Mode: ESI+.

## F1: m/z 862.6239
264.2685=100% (C18H34N+); 520.5090=33% (C34H66NO2+); 265.2710=19%; 282.2779=17% (C18H36NO+); 252.2685=12% (C17H34N+); 521.5119=11%; 184.0716=8%; 502.5028=7%; 844.6176=4%; 283.2834=4%; 123.0403=4%; 266.2769=3%; 522.5190=3%; 181.0816=3%; 490.4998=3%; 253.2695=3%; 504.5131=2% (C34H66NO+); 503.5088=2%; 256.2634=2% (C16H34NO+); 845.6276=2%
Best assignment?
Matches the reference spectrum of Hex2Cer 18:1;O2/16:0: C46H87NO13, ion [M+H]+. It comes off at 11.4 min.

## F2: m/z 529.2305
120.0774=100%; 249.1229=41% (C13H17N2O3+); 166.0843=39% (C7H10N4O+•); 253.1179=21% (C12H17N2O4+); 277.1178=15% (C14H17N2O4+); 207.1115=9% (C11H15N2O2+); 121.0814=8%; 102.0521=7%; 189.0849=6%; 186.0891=6%; 250.1267=6%; 70.0602=5%; 167.0858=4%; 254.1230=4%; 86.0907=4%; 235.1084=4%; 169.1310=4%; 110.0695=4%; 103.0496=4%; 217.0821=4%; 113.0665=4%; 171.0748=3%
What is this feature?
C26H33N4O8+; most likely C26H32N4O8 as [M+H]+. No structure assigned. Class: Polypeptides. It comes off at 3.7 min.
Structure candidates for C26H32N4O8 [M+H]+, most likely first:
  NC(Cc1ccccc1)C(=O)NC(CCC(=O)O)C(=O)NC(CO)C(=O)NC(Cc1ccccc1)C(=O)O (in silico), p=0.22
  other, p=0.78

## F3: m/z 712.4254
284.1243=100%; 486.2563=78%; 397.2070=55%; 487.2621=19%; 369.2164=18% (C22H29N2O3+); 155.0794=16% (C5H9N5O+•); 300.1526=9%; 256.1295=7%; 86.0913=7%; 70.0589=7%; 203.1380=7% (C9H19N2O3+); 398.2180=6% (C20H32NO7+); 243.1321=6%; 215.1374=5%; 285.1253=5%; 468.2467=5%; 488.2604=5%; 332.1802=4% (C14H26N3O6+); 254.1541=4% (C17H20NO+); 227.1736=4%; 268.1669=4%; 623.3703=4%
Identity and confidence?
C33H58N7O10+; most likely C33H57N7O10 as [M+H]+. No structure assigned. Class: Carboxylic acids and derivatives. It comes off at 4.1 min.

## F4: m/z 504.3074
461.2643=100% (C21H43NaO7P+ (loss of C2H5N)); 341.3042=43% (C21H41O3+ (loss of C2H7NNaO4P)); 462.2687=25%; 342.3112=19%; 443.2515=17% (C21H41NaO6P+ (loss of C2H7NO)); 195.0013=12%; 120.9605=11%; 381.2971=6% (C21H42NaO4+ (loss of C2H6NO3P)); 176.9896=5%; 463.2779=5%; 123.0779=4%; 145.9990=4% (C4H5NO3P+)
Identity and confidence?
Level 3: C23H48NO7P | [M+Na]+ | LPE 18:0 or isomer. Branching and the place of the chain on the backbone are not determined. It comes off at 8.4 min.

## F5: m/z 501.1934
275.1433=100%; 121.0616=71%; 293.1536=70%; 265.1584=53%; 179.0850=48% (C14H11+); 205.0651=45%; 295.1491=35%; 171.0786=35%; 276.1477=33%; 313.1610=26%; 107.0813=25%; 251.1410=24%; 260.1190=23%; 294.1577=20%; 296.1553=18%; 159.0778=15%; 247.1487=13% (C16H20FO+); 261.1263=13% (C19H17O+); 185.0568=13% (C10H8F3+); 223.1111=13% (C16H15O+); 266.1626=13%; 135.0775=12%
Identity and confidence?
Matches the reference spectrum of Fluticasone propionate. Formula C25H31F3O5S, ion [M+H]+, structure CCC(=O)OC1(C(=O)SCF)C(C)CC2C3CC(F)C4=CC(=O)C=CC4(C)C3(F)C(O)CC21C. It comes off at 7.4 min.

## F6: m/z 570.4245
227.1740=100% (C12H23N2O2+); 199.1800=70% (C11H23N2O+); 185.1642=38% (C10H21N2O+); 86.0916=34%; 340.2608=30%; 228.1791=19%; 213.1602=15% (C11H21N2O2+); 186.1651=12%; 120.0769=9%; 129.0999=8%; 341.2663=8%; 200.1802=5%; 231.1720=5%; 267.1209=5%
Annotation?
C29H56N5O6+; most likely C29H55N5O6 as [M+H]+. No structure assigned. It comes off at 5.1 min.

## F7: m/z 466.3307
294.3159=100% (C20H40N+ (loss of C3H9O6P)); 295.3208=24%; 312.3291=16%; 313.3333=6%; 84.0742=5%; 123.0381=5%; 155.0059=5%; 466.3286=5% (C23H49NO6P+ precursor); 392.2961=5%; 296.3195=4%; 448.3220=3%; 69.0644=3%; 193.0774=2%; 137.0581=2%; 98.9818=2%; 163.0737=2%; 121.0968=2%; 235.1293=2%
What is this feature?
Lipid LPE O-18:1 (C23H48NO6P, [M+H]+), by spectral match. Compound class: ether lysophosphatidylethanolamine. It comes off at 8.7 min.

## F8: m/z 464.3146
292.3000=100% (C20H38N+ (loss of C3H9O6P)); 310.3099=23% (C20H40NO+ (loss of C3H7O5P)); 293.3026=20%; 390.2781=8%; 464.3121=7% (C23H47NO6P+ precursor); 311.3155=7%; 155.0087=7%; 109.0970=5%; 95.0784=4%; 98.9788=4%; 209.0769=4%; 84.0761=4%; 69.0654=3%; 446.3043=3%; 81.0648=3%; 124.9972=3%; 312.2714=3%; 83.0805=3%; 152.1375=3%; 254.2850=2%; 391.2821=2%; 461.3227=2%
Annotation?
LPE O-18:2, C23H46NO6P, [M+H]+ (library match). Class: ether lysophosphatidylethanolamine. It comes off at 8.1 min.

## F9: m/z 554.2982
120.0771=100%; 165.1000=57%; 276.1346=38%; 259.1064=14% (C14H15N2O3+); 166.0849=11%; 121.0802=11%; 242.0793=10% (C12H10N4O2+•); 248.1388=8% (C13H18N3O2+); 86.0906=8%; 186.0885=8%; 166.1028=8%; 197.1279=6% (C10H17N2O2+); 277.1373=5%; 196.1440=5% (C10H18N3O+); 224.1360=3%; 231.1108=3%; 279.1698=3%; 101.0684=3%; 214.1457=3%; 103.0494=2%; 249.1416=2%; 214.0873=2%
What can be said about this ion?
Ion formula C29H40N5O6+; adduct and structure open. Class: Polypeptides. It comes off at 4.7 min.

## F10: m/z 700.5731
264.2681=100% (C18H34N+); 265.2719=23%; 282.2780=14% (C18H36NO+); 252.2696=13%; 339.2899=10% (C21H39O3+); 520.5082=6% (C34H66NO2+ (loss of C6H12O6)); 502.4983=4%; 123.0377=4%; 184.0707=4%; 256.2629=3%; 266.2784=3%; 340.2934=3%; 283.2832=3%
Which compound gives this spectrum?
Head-group and chain ions give hexosylceramide: HexCer 18:1;O2/16:0, C40H77NO8, [M+H]+. It comes off at 11.9 min.

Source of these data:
Sample origin: Homo sapiens
MS platform: maXis
This injection: material: sputum; method: Bruker maXis Impact II, C18 reversed-phase LC-MS/MS; clinical group: cystic fibrosis; extract: ethyl acetate and methanol
Dataset: Longitudinal CF Sputum Samples
Tags: Cystic Fibrosis
